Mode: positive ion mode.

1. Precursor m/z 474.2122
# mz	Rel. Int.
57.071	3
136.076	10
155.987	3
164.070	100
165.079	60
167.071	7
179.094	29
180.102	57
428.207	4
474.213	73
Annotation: Ion formula probably C25H32NO8+. Confidence 0.51. Collision energy 27.5.
Assigned peaks: 474.213: C25H32NO8+ (precursor); 180.102: C10H14NO2+; 179.094: C10H13NO2+•; 167.071: C9H11O3+; 165.079: C9H11NO2+•; 164.070: C9H10NO2+; 136.076: C8H10NO+

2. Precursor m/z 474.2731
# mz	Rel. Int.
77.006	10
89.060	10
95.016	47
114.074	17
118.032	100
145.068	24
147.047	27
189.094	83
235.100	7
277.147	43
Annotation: Unknown. Collision energy 27.5.

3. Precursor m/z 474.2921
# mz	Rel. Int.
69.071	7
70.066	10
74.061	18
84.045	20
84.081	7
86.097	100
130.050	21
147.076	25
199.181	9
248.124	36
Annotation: C21H40N5O7+; most likely C21H39N5O7 as [M+H]+. No structure assigned. Confidence 0.98. Collision energy 27.5.
Structure candidates for C21H39N5O7 [M+H]+, most likely first: CCC(C)C(N)C(=O)NC(C(=O)NC(C(=O)NC(CCC(N)=O)C(=O)O)C(C)O)C(C)CC (in silico), p=0.07; CCC(C)C(NC(=O)C(N)CC(C)C)C(=O)NC(C(=O)NC(CCC(N)=O)C(=O)O)C(C)O (in silico), p=0.03; CCC(C)C(N)C(=O)NC(CC(C)C)C(=O)NC(C(=O)NC(CCC(N)=O)C(=O)O)C(C)O (in silico), p=0.03; not listed, p=0.87
Assigned peaks: 248.124: C9H18N3O5+; 199.181: C11H23N2O+; 147.076: C5H11N2O3+; 130.050: C5H8NO3+; 86.097: C5H12N+; 84.081: C5H10N+; 84.045: C4H6NO+; 74.061: C3H8NO+; 70.066: C4H8N+; 69.071: C5H9+

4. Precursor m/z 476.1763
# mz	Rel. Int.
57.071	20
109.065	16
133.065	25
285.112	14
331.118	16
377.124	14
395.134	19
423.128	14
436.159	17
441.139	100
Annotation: Ion formula probably C20H30NO12+. Confidence 0.83. Collision energy 27.5.
Assigned peaks: 441.139: C20H25O11+ (loss of H2O + NH3); 436.159: C18H28O12+•; 423.128: C20H23O10+ (loss of 2 H2O + NH3); 395.134: C19H23O9+ (loss of CH7NO3); 377.124: C19H21O8+ (loss of CH9NO4); 331.118: C18H19O6+; 285.112: C17H17O4+; 133.065: C9H9O+; 109.065: C7H9O+; 57.071: C4H9+

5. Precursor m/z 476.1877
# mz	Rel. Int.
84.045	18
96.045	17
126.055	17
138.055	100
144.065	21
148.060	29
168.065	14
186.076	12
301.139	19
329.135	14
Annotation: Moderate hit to (anNAM)-Ae, CC(=O)NC1C2OCC(O2)C(O)C1OC(C)C(=O)NC(C)C(=O)NC(CCC(=O)O)C(=O)O; C19H29N3O11 as [M+H]+. The formula is firmer than the structure. Collision energy 27.5.
Assigned peaks: 329.135: C14H21N2O7+; 301.139: C13H21N2O6+; 186.076: C8H12NO4+; 168.065: C8H10NO3+; 148.060: C5H10NO4+; 144.065: C6H10NO3+; 138.055: C7H8NO2+; 126.055: C6H8NO2+

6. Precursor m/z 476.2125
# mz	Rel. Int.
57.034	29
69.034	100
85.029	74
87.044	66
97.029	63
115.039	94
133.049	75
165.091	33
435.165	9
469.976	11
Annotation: C21H34NO11+; most likely C21H30O11 as [M+NH4]+. No structure assigned. Class: Organooxygen compounds. Confidence 0.96. Collision energy 27.5.
Structure candidates for C21H30O11 [M+NH4]+, most likely first: 2-Methoxy-4-allylphenyl 6-O-apio-furanosyl-glucopyranoside, C=CCc1ccc(OC2OC(COC3OCC(O)(CO)C3O)C(O)C(O)C2O)c(OC)c1, p=0.50; Gein, C=CCc1ccc(OC2OC(COC3OCC(O)C(O)C3O)C(O)C(O)C2O)c(OC)c1, p=0.04; not listed, p=0.46
Assigned peaks: 165.091: C10H13O2+; 133.049: C5H9O4+; 115.039: C5H7O3+; 97.029: C5H5O2+; 87.044: C4H7O2+; 85.029: C4H5O2+; 69.034: C4H5O+; 57.034: C3H5O+

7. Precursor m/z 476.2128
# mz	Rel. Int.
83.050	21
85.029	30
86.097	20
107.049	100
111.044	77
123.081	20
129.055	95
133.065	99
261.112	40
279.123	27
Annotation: Ion formula C21H34NO11+; adduct and structure open. Confidence 1.00. Collision energy 27.5.
Assigned peaks: 279.123: C15H19O5+; 261.112: C15H17O4+; 133.065: C9H9O+; 129.055: C6H9O3+; 123.081: C8H11O+; 111.044: C6H7O2+; 107.049: C7H7O+; 85.029: C4H5O2+; 83.050: C5H7O+

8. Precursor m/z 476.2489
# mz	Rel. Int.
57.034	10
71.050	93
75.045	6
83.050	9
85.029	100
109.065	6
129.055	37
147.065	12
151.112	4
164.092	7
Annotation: C22H38NO10+; most likely C22H34O10 as [M+NH4]+. No structure assigned. Confidence 0.97. Collision energy 27.5.
Assigned peaks: 164.092: C6H14NO4+; 151.112: C10H15O+; 147.065: C6H11O4+; 129.055: C6H9O3+; 109.065: C7H9O+; 85.029: C4H5O2+; 83.050: C5H7O+; 75.045: C3H7O2+; 71.050: C4H7O+; 57.034: C3H5O+

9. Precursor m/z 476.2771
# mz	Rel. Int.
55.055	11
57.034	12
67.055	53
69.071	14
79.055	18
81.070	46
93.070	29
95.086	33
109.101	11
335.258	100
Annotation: Fragments are those of a lysophosphatidylethanolamine. Mass fits LPE 18:3, C23H42NO7P, as [M+H]+. Collision energy 27.5.
Assigned peaks: 335.258: C21H35O3+; 109.101: C8H13+; 95.086: C7H11+; 93.070: C7H9+; 81.070: C6H9+; 79.055: C6H7+; 69.071: C5H9+; 67.055: C5H7+; 57.034: C3H5O+; 55.055: C4H7+

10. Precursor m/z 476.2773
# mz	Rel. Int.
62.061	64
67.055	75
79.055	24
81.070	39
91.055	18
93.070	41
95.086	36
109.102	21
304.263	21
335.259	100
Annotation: LPE 18:3, C23H42NO7P, [M+H]+; lysophosphatidylethanolamine by its class-specific fragments. Collision energy 27.5.
Assigned peaks: 335.259: C21H35O3+; 304.263: C20H34NO+; 109.102: C8H13+; 95.086: C7H11+; 93.070: C7H9+; 91.055: C7H7+; 81.070: C6H9+; 79.055: C6H7+; 67.055: C5H7+; 62.061: C2H8NO+

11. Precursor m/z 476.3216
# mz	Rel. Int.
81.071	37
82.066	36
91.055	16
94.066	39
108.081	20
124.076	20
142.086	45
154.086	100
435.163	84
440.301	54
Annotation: C24H46NO8+; most likely C24H45NO8 as [M+H]+. No structure assigned. Confidence 0.91. Collision energy 27.5.
Assigned peaks: 440.301: C24H42NO6+ (loss of 2 H2O); 154.086: C8H12NO2+; 142.086: C7H12NO2+; 124.076: C7H10NO+; 108.081: C7H10N+; 94.066: C6H8N+; 91.055: C7H7+; 82.066: C5H8N+; 81.071: C6H9+

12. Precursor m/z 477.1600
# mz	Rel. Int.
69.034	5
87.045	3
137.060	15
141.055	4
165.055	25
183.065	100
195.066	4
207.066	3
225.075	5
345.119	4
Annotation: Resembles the [M+H]+ spectrum of a known compound (Cc1occc(=O)c1OC1OC(COC2OCC(O)(CO)C2O)C(O)C(O)C1O, m/z 421.1341); the precursor differs by +C3H4O. 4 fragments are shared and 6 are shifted. Formula C20H28O13, [M+H]+. Treat the relationship as a lead only. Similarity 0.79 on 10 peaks. Collision energy 27.5.
Assigned peaks: 345.119: C15H21O9+; 183.065: C9H11O4+; 165.055: C9H9O3+; 141.055: C7H9O3+; 137.060: C8H9O2+; 87.045: C4H7O2+; 69.034: C4H5O+

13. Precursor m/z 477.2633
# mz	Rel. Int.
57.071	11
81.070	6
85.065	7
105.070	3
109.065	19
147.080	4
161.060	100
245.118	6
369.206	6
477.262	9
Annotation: Ion formula probably C30H37O5+. Confidence 0.79. Collision energy 27.5.
Assigned peaks: 477.262: C30H37O5+ (precursor); 369.206: C23H29O4+; 245.118: C15H17O3+; 161.060: C10H9O2+; 109.065: C7H9O+; 85.065: C5H9O+; 81.070: C6H9+; 57.071: C4H9+

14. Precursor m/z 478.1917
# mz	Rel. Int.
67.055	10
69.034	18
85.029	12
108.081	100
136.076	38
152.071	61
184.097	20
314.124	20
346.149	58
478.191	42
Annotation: C20H32NO12+; most likely C20H31NO12 as [M+H]+. No structure assigned. Confidence 0.88. Collision energy 27.5.
Structure candidates for C20H31NO12 [M+H]+, most likely first: COCc1c(COC2OC(CO)C(O)C(O)C2OC2OCC(O)(CO)C2O)cnc(C)c1O, p=0.22; COCc1c(COC2OC(COC3OCC(O)(CO)C3O)C(O)C(O)C2O)cnc(C)c1O (in silico), p=0.09; not listed, p=0.69
Assigned peaks: 478.191: C20H32NO12+ (precursor); 346.149: C15H24NO8+; 314.124: C14H20NO7+; 184.097: C9H14NO3+; 152.071: C8H10NO2+; 136.076: C8H10NO+; 108.081: C7H10N+; 85.029: C4H5O2+; 69.034: C4H5O+; 67.055: C5H7+

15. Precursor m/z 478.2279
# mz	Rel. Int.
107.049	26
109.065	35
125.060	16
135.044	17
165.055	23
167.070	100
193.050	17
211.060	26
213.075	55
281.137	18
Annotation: C21H36NO11+; most likely C21H32O11 as [M+NH4]+. No structure assigned. Confidence 0.97. Collision energy 27.5.
Structure candidates for C21H32O11 [M+NH4]+, most likely first: Loniceracetalide A, C=CC1C(OC2OC(CO)C(O)C(O)C2O)OC=C(C(=O)OC)C1CC1OC(C)C(C)O1, p=0.33; C=CC1C(OC2OC(CO)C(O)C(O)C2O)OC=C(C(=O)OC)C1CC1OCCC(C)O1, p=0.10; C=CC1C(OC2OC(CO)C(O)C(O)C2O)OC=C(C(=O)OC)C1CC(=O)OCCCC, p=0.06; not listed, p=0.51
Assigned peaks: 213.075: C10H13O5+; 211.060: C10H11O5+; 193.050: C10H9O4+; 167.070: C9H11O3+; 165.055: C9H9O3+; 135.044: C8H7O2+; 125.060: C7H9O2+; 109.065: C7H9O+; 107.049: C7H7O+

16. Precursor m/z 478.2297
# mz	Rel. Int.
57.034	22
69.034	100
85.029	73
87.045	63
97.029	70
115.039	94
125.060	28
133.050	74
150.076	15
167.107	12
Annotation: C21H36NO11+; most likely C21H32O11 as [M+NH4]+. No structure assigned. Confidence 0.96. Collision energy 27.5.
Assigned peaks: 167.107: C10H15O2+; 150.076: C5H12NO4+; 133.050: C5H9O4+; 125.060: C7H9O2+; 115.039: C5H7O3+; 97.029: C5H5O2+; 87.045: C4H7O2+; 85.029: C4H5O2+; 69.034: C4H5O+; 57.034: C3H5O+

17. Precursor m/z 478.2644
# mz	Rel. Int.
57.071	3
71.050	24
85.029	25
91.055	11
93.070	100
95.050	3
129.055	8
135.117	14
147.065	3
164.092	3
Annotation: C22H40NO10+; most likely C22H36O10 as [M+NH4]+. No structure assigned. Confidence 0.96. Collision energy 27.5.
Structure candidates for C22H36O10 [M+NH4]+, most likely first: CC1OC(OCC2OC(OCC3=CCC4CC3C4(C)C)C(O)C(O)C2O)C(O)C(O)C1O (in silico), p=0.12; C=C1C(OC2OC(COC3OC(C)C(O)C(O)C3O)C(O)C(O)C2O)CC2CC1C2(C)C, p=0.10; not listed, p=0.78
Assigned peaks: 135.117: C10H15+; 129.055: C6H9O3+; 93.070: C7H9+; 91.055: C7H7+; 85.029: C4H5O2+; 71.050: C4H7O+

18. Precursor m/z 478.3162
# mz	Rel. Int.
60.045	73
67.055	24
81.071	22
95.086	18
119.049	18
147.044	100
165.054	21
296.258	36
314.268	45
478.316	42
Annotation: Ion formula C27H44NO6+; adduct and structure open. Confidence 1.00. Collision energy 27.5.
Assigned peaks: 478.316: C27H44NO6+ (precursor); 296.258: C18H34NO2+; 165.054: C9H9O3+; 147.044: C9H7O2+; 119.049: C8H7O+; 95.086: C7H11+; 81.071: C6H9+; 67.055: C5H7+; 60.045: C2H6NO+

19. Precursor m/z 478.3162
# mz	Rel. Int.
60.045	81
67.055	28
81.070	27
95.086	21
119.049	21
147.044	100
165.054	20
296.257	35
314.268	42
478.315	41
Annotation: Ion formula C27H44NO6+; adduct and structure open. Confidence 1.00. Collision energy 27.5.
Assigned peaks: 478.315: C27H44NO6+ (precursor); 314.268: C18H36NO3+; 165.054: C9H9O3+; 147.044: C9H7O2+; 119.049: C8H7O+; 95.086: C7H11+; 81.070: C6H9+; 67.055: C5H7+; 60.045: C2H6NO+

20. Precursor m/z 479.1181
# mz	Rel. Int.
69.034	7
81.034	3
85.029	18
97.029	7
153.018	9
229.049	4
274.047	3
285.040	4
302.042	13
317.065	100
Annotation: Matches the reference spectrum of Isorhamnetin-3-O-glucoside. Formula C22H22O12, ion [M+H]+, structure COc1cc(-c2oc3cc(O)cc(O)c3c(=O)c2OC2OC(CO)C(O)C(O)C2O)ccc1O. Regioisomers cannot be ruled out by MS2. Collision energy 27.5.
Assigned peaks: 317.065: C16H13O7+; 302.042: C15H10O7+•; 285.040: C15H9O6+; 229.049: C13H9O4+; 153.018: C7H5O4+; 97.029: C5H5O2+; 85.029: C4H5O2+; 81.034: C5H5O+; 69.034: C4H5O+

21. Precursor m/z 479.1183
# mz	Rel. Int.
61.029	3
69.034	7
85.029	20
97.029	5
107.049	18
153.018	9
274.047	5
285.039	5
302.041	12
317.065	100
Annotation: Putatively Isorhamnetin-3-O-glucoside (C22H22O12, [M+H]+): COc1cc(-c2oc3cc(O)cc(O)c3c(=O)c2OC2OC(CO)C(O)C(O)C2O)ccc1O No standard was run, so an isomer is possible. Collision energy 27.5.
Assigned peaks: 317.065: C16H13O7+; 285.039: C15H9O6+; 153.018: C7H5O4+; 97.029: C5H5O2+; 85.029: C4H5O2+; 69.034: C4H5O+; 61.029: C2H5O2+

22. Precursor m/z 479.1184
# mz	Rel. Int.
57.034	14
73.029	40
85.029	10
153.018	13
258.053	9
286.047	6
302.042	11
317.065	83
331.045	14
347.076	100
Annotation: Ion formula C22H23O12+; adduct and structure open. Confidence 1.00. Collision energy 27.5.
Assigned peaks: 347.076: C17H15O8+; 331.045: C16H11O8+; 317.065: C16H13O7+; 302.042: C15H10O7+•; 153.018: C7H5O4+; 85.029: C4H5O2+; 73.029: C3H5O2+; 57.034: C3H5O+

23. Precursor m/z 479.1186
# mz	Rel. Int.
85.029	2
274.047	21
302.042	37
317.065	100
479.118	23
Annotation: Ion formula C22H23O12+; adduct and structure open. Class: Flavonoids. Confidence 1.00. Collision energy 27.5.
Assigned peaks: 479.118: C22H23O12+ (precursor); 317.065: C16H13O7+; 302.042: C15H10O7+•; 274.047: C14H10O6+•

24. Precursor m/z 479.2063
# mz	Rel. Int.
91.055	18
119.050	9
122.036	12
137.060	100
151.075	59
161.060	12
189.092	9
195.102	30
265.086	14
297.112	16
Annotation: Ion formula probably C28H31O7+. Confidence 0.81. Collision energy 27.5.
Assigned peaks: 297.112: C18H17O4+; 265.086: C17H13O3+; 195.102: C11H15O3+; 189.092: C12H13O2+; 161.060: C10H9O2+; 151.075: C9H11O2+; 137.060: C8H9O2+; 122.036: C7H6O2+•; 119.050: C8H7O+; 91.055: C7H7+

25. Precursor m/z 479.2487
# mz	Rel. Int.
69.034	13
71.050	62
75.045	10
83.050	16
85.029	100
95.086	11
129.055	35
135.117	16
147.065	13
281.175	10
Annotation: Ion formula C22H39O11+; adduct and structure open. Confidence 0.99. Collision energy 27.5.
Assigned peaks: 281.175: C16H25O4+; 147.065: C6H11O4+; 135.117: C10H15+; 129.055: C6H9O3+; 95.086: C7H11+; 85.029: C4H5O2+; 83.050: C5H7O+; 75.045: C3H7O2+; 71.050: C4H7O+; 69.034: C4H5O+

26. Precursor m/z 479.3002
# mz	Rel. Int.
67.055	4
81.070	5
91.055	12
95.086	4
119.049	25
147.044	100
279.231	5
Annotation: C27H43O7+; most likely C27H42O7 as [M+H]+. No structure assigned. Confidence 0.84. Collision energy 27.5.
Assigned peaks: 279.231: C18H31O2+; 147.044: C9H7O2+; 119.049: C8H7O+; 95.086: C7H11+; 91.055: C7H7+; 81.070: C6H9+; 67.055: C5H7+

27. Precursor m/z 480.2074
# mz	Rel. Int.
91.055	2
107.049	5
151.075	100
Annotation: Ion formula probably C20H34NO12+. Confidence 0.74. Collision energy 27.5.
Assigned peaks: 151.075: C9H11O2+; 107.049: C7H7O+

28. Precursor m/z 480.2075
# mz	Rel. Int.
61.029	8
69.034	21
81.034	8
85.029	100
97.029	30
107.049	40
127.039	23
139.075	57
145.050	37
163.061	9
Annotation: C20H34NO12+; most likely C20H30O12 as [M+NH4]+. No structure assigned. Confidence 0.98. Collision energy 27.5.
Structure candidates for C20H30O12 [M+NH4]+, most likely first: COc1cc(C)ccc1OC1OC(COC2OC(CO)C(O)C(O)C2O)C(O)C(O)C1O (in silico), p=0.16; Cc1cc(OC2OC(CO)C(O)C(O)C2O)c(OC2OC(CO)C(O)C(O)C2O)cc1C, p=0.03; not listed, p=0.81
Assigned peaks: 163.061: C6H11O5+; 145.050: C6H9O4+; 139.075: C8H11O2+; 127.039: C6H7O3+; 107.049: C7H7O+; 97.029: C5H5O2+; 85.029: C4H5O2+; 81.034: C5H5O+; 69.034: C4H5O+; 61.029: C2H5O2+

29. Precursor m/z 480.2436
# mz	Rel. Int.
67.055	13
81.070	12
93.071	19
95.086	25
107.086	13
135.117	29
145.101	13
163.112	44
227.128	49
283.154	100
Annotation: C21H38NO11+; most likely C21H34O11 as [M+NH4]+. No structure assigned. Confidence 0.97. Collision energy 27.5.
Assigned peaks: 283.154: C15H23O5+; 227.128: C12H19O4+; 163.112: C11H15O+; 145.101: C11H13+; 135.117: C10H15+; 107.086: C8H11+; 95.086: C7H11+; 93.071: C7H9+; 81.070: C6H9+; 67.055: C5H7+

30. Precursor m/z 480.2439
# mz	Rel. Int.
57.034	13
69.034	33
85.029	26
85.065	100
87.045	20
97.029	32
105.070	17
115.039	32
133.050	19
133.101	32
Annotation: C21H38NO11+; most likely C21H34O11 as [M+NH4]+. No structure assigned. Confidence 0.99. Collision energy 27.5.
Assigned peaks: 133.101: C10H13+; 133.050: C5H9O4+; 115.039: C5H7O3+; 105.070: C8H9+; 97.029: C5H5O2+; 87.045: C4H7O2+; 85.065: C5H9O+; 85.029: C4H5O2+; 69.034: C4H5O+; 57.034: C3H5O+

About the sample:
Organism listed for the study: Ginkgo biloba
Mass spectrometer: Q Exactive
Title: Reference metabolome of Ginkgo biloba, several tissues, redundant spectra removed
